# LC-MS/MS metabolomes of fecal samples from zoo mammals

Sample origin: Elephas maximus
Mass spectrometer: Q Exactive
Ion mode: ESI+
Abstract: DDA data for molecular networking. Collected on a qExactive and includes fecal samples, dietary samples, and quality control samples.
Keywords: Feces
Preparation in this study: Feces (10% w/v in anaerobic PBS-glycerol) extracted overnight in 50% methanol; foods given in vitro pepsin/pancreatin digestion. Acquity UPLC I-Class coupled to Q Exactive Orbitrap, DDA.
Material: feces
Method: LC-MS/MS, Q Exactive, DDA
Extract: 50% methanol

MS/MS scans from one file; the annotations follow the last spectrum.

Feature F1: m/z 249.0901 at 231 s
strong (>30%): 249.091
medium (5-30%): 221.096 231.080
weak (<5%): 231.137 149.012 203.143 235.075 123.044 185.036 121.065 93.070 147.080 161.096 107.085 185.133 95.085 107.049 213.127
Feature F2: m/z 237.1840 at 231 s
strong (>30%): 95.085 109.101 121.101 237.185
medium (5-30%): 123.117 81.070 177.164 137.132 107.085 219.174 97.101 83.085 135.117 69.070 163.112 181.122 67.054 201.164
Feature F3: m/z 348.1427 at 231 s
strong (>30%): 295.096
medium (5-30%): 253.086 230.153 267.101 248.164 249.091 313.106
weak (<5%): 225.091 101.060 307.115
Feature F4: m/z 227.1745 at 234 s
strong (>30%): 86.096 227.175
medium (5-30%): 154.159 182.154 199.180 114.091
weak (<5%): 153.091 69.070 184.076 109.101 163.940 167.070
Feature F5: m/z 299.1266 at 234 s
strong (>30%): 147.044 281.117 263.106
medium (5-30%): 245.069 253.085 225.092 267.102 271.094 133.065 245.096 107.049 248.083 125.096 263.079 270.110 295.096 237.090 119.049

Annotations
F1 (249.0901): The ion is C17H13O2+.
Assigned peaks: 107.049 = C7H7O+; 123.044 = C7H7O2+; 221.096 = C16H13O+ loss of CO; 231.080 = C17H11O+ loss of H2O; 235.075 = C16H11O2+ loss of CH2; 249.091 = precursor
F2 (237.1840): C15H25O2+; most likely C15H24O2 as [M+H]+. No structure assigned.
Assigned peaks: 67.054 = C5H7+; 69.070 = C5H9+; 81.070 = C6H9+; 83.085 = C6H11+; 95.085 = C7H11+; 97.101 = C7H13+; 107.085 = C8H11+; 109.101 = C8H13+; 121.101 = C9H13+; 123.117 = C9H15+; 135.117 = C10H15+; 137.132 = C10H17+; 163.112 = C11H15O+ loss of C4H10O; 177.164 = C13H21+ loss of C2H4O2; 181.122 = C11H17O2+ loss of C4H8; 201.164 = C15H21+ loss of 2 H2O; 219.174 = C15H23O+ loss of H2O; 237.185 = precursor
F3 (348.1427): The ion is C18H22NO6+.
Assigned peaks: 101.060 = C5H9O2+; 225.091 = C15H13O2+; 230.153 = C15H20NO+; 248.164 = C15H22NO2+ loss of C3O4; 249.091 = C17H13O2+ loss of CH9NO4; 253.086 = C16H13O3+ loss of C2H9NO3; 267.101 = C17H15O3+ loss of CH7NO3; 295.096 = C18H15O4+ loss of 2 H2O + NH3; 313.106 = C18H17O5+ loss of H2O + NH3
F4 (227.1745): C12H23N2O2+; most likely C12H22N2O2 as [M+H]+. No structure assigned. Likely class: Carboxylic acids and derivatives.
Assigned peaks: 86.096 = C5H12N+; 114.091 = C6H12NO+; 153.091 = C9H13O2+ loss of C3H10N2; 154.159 = C10H20N+ loss of C2H3NO2; 182.154 = C11H20NO+ loss of CH3NO; 199.180 = C11H23N2O+ loss of CO; 227.175 = precursor
Chance of each structure for C12H22N2O2 [M+H]+: Cyclo(L-leucyl-leucyl), CC(C)CC1NC(=O)C(CC(C)C)NC1=O, p=51%; Cyclo-(Leu-Ile), CCC(C)C1N=C(O)C(CC(C)C)N=C1O, p=4%; not listed, p=45%
F5 (299.1266): C18H19O4+; most likely C18H18O4 as [M+H]+. No structure assigned.
Assigned peaks: 107.049 = C7H7O+; 119.049 = C8H7O+; 125.096 = C8H13O+; 133.065 = C9H9O+; 147.044 = C9H7O2+; 225.092 = C15H13O2+ loss of C3H6O2; 237.090 = C16H13O2+ loss of C2H6O2; 245.096 = C18H13O+ loss of 3 H2O; 248.083 = C17H12O2+•; 253.085 = C16H13O3+ loss of C2H6O; 263.106 = C18H15O2+ loss of 2 H2O; 267.102 = C17H15O3+ loss of CH4O; 281.117 = C18H17O3+ loss of H2O
Chance of each structure for C18H18O4 [M+H]+: Enterolactone, O=C1OCC(Cc2cccc(O)c2)C1Cc1cccc(O)c1, p=10%; not listed, p=90%
